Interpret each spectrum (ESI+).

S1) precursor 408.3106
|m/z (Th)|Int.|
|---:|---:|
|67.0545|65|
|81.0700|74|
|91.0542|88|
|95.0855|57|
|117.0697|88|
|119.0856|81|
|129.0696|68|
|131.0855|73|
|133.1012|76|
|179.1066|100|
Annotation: Peaks explained: 179.1066 C11H15O2+, 117.0697 C9H9+, 91.0542 C7H7+. The ion is C24H42NO4+. Eluted at 3.8 min.

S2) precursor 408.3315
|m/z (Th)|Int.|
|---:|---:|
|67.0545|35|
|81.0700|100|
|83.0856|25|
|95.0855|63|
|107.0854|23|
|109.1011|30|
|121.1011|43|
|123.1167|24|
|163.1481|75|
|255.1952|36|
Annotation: Formula C21H42O6 ([M+NH4]+), rings plus double bonds: 1. No structure assigned. Eluted at 3.0 min.

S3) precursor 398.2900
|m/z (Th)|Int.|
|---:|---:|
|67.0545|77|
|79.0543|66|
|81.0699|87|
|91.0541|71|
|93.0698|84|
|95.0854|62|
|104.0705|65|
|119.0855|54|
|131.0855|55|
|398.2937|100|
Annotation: Assigned ions: 93.0698 C7H9+, 91.0541 C7H7+, 81.0699 C6H9+, 67.0545 C5H7+. The ion is C22H40NO5+. Eluted at 3.7 min.

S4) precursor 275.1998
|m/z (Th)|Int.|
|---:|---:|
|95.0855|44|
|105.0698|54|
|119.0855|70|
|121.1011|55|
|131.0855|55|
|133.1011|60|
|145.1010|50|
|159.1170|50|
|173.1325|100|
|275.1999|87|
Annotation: The ion is C18H27O2+. Class: Prenol lipids. Eluted at 3.7 min.

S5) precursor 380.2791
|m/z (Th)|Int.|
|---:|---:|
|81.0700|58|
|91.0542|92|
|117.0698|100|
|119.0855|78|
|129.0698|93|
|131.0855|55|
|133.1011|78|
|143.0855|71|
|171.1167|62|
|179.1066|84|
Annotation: Main product ions: 129.0698 C10H9+, 117.0698 C9H9+. Likely formula C22H34O4 ([M+NH4]+, ion C22H38NO4+). Eluted at 3.8 min.

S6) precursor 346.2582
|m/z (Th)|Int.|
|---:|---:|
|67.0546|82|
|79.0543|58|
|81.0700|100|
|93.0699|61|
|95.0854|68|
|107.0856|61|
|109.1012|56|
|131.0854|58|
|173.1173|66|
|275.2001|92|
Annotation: Likely formula C18H32O5 ([M+NH4]+, ion C18H36NO5+). Eluted at 2.9 min.

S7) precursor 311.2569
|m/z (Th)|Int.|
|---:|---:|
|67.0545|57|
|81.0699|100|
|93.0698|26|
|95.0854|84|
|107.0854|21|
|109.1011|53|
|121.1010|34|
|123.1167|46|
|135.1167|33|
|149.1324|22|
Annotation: Fragments: 109.1011 C8H13+, 95.0854 C7H11+, 81.0699 C6H9+, 67.0545 C5H7+. The ion is C19H35O3+. Class: Fatty Acyls. Eluted at 3.8 min.

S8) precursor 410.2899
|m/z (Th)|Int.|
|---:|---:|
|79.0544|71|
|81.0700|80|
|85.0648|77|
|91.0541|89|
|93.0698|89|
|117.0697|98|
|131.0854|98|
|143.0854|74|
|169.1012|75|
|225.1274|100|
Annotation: The ion is C23H40NO5+. Eluted at 3.7 min.

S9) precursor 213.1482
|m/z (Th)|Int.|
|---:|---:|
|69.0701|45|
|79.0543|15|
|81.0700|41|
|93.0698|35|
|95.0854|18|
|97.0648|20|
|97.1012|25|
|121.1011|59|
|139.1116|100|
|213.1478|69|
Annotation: Main product ions: 139.1116 C9H15O+, 121.1011 C9H13+. The ion is C12H21O3+. Eluted at 3.8 min.

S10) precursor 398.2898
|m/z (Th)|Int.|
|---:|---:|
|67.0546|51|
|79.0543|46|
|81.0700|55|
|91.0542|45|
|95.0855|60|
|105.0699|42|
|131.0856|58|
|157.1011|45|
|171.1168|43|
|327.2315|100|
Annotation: The ion is C22H40NO5+. Eluted at 3.3 min.

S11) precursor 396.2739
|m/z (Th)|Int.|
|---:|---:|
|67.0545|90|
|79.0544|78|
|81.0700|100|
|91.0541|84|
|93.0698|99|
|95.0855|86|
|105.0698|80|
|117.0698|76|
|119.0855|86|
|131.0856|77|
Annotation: Peaks explained: 95.0855 C7H11+, 93.0698 C7H9+, 81.0700 C6H9+, 67.0545 C5H7+. Likely formula C22H34O5 ([M+NH4]+, ion C22H38NO5+). Eluted at 3.5 min.
Chance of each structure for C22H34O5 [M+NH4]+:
- CC(=O)OCC1=CC(=O)CC2C1(C)CCC(C)C2(C)CCC(C)CC(=O)O: 17%
- something else: 83%

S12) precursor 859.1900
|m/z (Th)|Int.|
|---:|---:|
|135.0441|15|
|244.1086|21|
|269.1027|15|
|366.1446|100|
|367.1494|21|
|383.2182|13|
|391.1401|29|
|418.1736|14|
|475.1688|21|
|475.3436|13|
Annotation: Unknown. Eluted at 3.8 min.

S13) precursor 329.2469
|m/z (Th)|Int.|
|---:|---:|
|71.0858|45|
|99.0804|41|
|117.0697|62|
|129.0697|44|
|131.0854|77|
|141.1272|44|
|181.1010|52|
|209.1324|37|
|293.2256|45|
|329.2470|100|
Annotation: The ion is C22H33O2+. Eluted at 3.6 min.

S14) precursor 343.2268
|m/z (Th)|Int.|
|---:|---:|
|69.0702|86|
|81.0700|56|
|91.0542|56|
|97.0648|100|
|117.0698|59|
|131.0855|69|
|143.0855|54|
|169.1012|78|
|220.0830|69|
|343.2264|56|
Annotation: The ion is C22H31O3+. Eluted at 3.3 min.

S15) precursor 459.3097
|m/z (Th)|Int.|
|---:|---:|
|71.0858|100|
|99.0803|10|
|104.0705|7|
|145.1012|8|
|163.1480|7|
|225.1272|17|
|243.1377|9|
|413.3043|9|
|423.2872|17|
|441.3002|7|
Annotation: Fragment formulas: 225.1272 C16H17O+, 71.0858 C5H11+. The ion is C28H43O5+. Eluted at 3.7 min.

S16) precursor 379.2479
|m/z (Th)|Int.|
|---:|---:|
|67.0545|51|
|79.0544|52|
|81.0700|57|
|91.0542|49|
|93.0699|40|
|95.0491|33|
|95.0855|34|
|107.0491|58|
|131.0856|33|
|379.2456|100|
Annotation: Fragments: 107.0491 C7H7O+, 81.0700 C6H9+, 79.0544 C6H7+, 67.0545 C5H7+. Likely formula C22H34O5 ([M+H]+, ion C22H35O5+). Class: Fatty Acyls. Eluted at 3.3 min.

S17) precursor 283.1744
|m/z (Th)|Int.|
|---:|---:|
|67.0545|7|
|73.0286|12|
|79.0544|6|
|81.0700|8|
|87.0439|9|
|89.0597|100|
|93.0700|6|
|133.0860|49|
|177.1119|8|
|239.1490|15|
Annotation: C12H26O7, [M+H]+: Hexaethylene glycol or an isomer (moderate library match). OCCOCCOCCOCCOCCOCCO. (Organooxygen compounds). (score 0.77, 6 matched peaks). Eluted at 2.3 min.

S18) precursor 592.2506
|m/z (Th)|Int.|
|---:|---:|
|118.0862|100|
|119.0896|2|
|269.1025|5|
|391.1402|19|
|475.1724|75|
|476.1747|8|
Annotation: No annotation. Eluted at 3.0 min.

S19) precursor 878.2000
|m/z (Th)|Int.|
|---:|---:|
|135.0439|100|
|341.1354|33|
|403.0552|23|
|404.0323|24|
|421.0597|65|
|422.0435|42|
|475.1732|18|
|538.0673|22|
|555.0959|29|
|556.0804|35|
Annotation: Unassigned. Eluted at 3.4 min.

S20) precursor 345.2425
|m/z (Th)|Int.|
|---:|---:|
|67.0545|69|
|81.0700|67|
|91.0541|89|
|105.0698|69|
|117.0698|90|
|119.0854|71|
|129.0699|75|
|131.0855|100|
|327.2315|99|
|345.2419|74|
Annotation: The ion is C22H33O3+. Eluted at 3.7 min.

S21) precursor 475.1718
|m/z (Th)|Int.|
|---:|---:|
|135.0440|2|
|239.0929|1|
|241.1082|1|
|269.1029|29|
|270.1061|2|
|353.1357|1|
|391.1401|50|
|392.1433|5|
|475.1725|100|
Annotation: Unassigned. Eluted at 3.0 min.

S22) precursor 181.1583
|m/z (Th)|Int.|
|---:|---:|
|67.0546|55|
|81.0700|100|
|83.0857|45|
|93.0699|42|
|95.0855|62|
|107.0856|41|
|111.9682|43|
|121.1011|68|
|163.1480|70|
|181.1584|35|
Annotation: Peaks explained: 163.1480 C12H19+, 121.1011 C9H13+, 81.0700 C6H9+. The ion is C12H21O+. Eluted at 3.8 min.

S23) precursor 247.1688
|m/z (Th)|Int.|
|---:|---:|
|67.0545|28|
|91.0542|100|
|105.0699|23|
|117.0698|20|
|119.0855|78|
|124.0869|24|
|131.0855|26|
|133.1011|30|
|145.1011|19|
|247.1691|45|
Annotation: The ion is C16H23O2+. Eluted at 3.8 min.

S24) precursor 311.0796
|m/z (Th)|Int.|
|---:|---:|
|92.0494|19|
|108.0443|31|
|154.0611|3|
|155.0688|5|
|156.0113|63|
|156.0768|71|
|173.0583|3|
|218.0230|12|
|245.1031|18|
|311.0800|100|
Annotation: Sulfadimethoxine, C12H14N4O4S, [M+H]+, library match (level 2). SMILES c1cc(N)ccc1S(=O)(=O)Nc1cc(OC)nc(OC)n1 Alternative with the same formula: Sulfadoxine (COc1ncnc(NS(=O)(=O)c2ccc(N)cc2)c1OC). Class: Benzenoids / Benzene and substituted derivatives. Eluted at 2.6 min.

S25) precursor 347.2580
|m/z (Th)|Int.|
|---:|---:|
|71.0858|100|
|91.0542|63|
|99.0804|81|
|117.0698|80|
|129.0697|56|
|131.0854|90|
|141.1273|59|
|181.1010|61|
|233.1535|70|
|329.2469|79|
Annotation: Assigned ions: 131.0854 C10H11+, 99.0804 C6H11O+, 71.0858 C5H11+. The ion is C22H35O3+. Eluted at 3.6 min.

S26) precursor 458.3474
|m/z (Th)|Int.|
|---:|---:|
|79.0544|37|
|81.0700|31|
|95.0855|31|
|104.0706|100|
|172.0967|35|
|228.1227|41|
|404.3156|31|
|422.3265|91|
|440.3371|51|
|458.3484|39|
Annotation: Ion formula probably C25H48NO6+. Eluted at 3.6 min.

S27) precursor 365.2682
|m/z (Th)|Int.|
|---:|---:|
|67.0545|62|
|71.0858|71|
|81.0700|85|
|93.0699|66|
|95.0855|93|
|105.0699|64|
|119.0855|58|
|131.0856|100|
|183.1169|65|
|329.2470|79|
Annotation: Peaks explained: 329.2470 C22H33O2+, 131.0856 C10H11+, 95.0855 C7H11+, 93.0699 C7H9+, 81.0700 C6H9+, 71.0858 C5H11+. Likely formula C22H36O4 ([M+H]+, ion C22H37O4+). Eluted at 3.6 min.

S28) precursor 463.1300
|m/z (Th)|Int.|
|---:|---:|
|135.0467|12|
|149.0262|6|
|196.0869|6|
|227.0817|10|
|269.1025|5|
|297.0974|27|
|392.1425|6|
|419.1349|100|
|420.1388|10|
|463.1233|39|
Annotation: No annotation. Eluted at 2.9 min.

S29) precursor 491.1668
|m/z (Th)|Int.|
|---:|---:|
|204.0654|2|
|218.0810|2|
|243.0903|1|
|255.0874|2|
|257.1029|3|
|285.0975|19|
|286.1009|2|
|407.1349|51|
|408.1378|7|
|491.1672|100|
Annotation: Not annotated. Eluted at 2.7 min.

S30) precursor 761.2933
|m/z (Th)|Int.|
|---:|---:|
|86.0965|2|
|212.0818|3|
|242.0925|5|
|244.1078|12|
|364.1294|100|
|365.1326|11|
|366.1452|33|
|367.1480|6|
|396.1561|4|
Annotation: Unknown. Eluted at 2.9 min.

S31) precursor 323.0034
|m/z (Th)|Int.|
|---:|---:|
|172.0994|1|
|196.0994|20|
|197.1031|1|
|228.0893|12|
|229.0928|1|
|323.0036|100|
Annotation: No annotation. Eluted at 2.5 min.

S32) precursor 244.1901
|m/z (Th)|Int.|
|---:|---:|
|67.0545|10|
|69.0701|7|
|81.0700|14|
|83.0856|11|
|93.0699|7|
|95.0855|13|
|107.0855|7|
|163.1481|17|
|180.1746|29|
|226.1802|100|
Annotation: Likely formula C13H25NO3 ([M+H]+, ion C13H26NO3+). Eluted at 3.0 min.
Chance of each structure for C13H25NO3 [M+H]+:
- 13-amino-13-oxotridecanoic acid, NC(=O)CCCCCCCCCCCC(=O)O (in silico): 21%
- something else: 79%

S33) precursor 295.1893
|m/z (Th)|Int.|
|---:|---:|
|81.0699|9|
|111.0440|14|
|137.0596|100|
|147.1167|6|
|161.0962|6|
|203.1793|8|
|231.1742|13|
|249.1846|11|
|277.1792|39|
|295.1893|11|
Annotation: The ion is C17H27O4+. Eluted at 3.5 min.

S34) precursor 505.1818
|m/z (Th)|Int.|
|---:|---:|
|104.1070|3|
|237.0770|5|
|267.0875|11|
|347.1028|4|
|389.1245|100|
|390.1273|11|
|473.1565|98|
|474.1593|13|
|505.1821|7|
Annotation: Not annotated. Eluted at 3.1 min.

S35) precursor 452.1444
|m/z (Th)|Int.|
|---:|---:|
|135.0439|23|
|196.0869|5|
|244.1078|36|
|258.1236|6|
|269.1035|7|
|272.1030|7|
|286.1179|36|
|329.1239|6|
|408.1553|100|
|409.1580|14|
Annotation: Unassigned. Eluted at 3.0 min.

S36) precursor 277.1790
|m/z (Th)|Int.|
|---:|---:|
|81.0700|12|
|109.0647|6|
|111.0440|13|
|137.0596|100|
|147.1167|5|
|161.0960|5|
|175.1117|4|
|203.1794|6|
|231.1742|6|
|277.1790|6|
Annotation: The ion is C17H25O3+. Eluted at 3.5 min.

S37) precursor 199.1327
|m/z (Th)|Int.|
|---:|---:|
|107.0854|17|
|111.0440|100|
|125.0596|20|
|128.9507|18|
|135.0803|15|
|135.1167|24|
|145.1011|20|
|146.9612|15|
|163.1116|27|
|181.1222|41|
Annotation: Assigned ions: 181.1222 C11H17O2+, 163.1116 C11H15O+, 111.0440 C6H7O2+. The ion is C11H19O3+. Eluted at 3.3 min.

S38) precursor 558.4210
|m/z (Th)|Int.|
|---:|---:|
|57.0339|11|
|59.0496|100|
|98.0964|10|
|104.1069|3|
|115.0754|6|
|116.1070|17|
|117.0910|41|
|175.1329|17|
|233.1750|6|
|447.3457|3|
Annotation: Best structure, with high confidence: PPG (9), CC(O)COC(C)COC(C)COC(C)COC(C)COC(C)COC(C)COC(C)COC(C)CO (C27H56O10, [M+NH4]+). Class: Organooxygen compounds. Eluted at 3.5 min.
Chance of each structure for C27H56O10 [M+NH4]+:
- PPG (9), CC(O)COC(C)COC(C)COC(C)COC(C)COC(C)COC(C)COC(C)COC(C)CO: 95%
- something else: 5%

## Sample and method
Source given for the study: environmental samples
Mass spectrometer: Q Exactive
Preparation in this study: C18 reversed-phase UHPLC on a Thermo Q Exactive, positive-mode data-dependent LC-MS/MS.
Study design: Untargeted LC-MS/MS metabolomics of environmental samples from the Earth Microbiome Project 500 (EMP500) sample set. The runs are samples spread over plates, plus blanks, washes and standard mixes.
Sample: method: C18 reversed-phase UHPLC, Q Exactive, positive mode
Title: EMP 500 Metabolomics
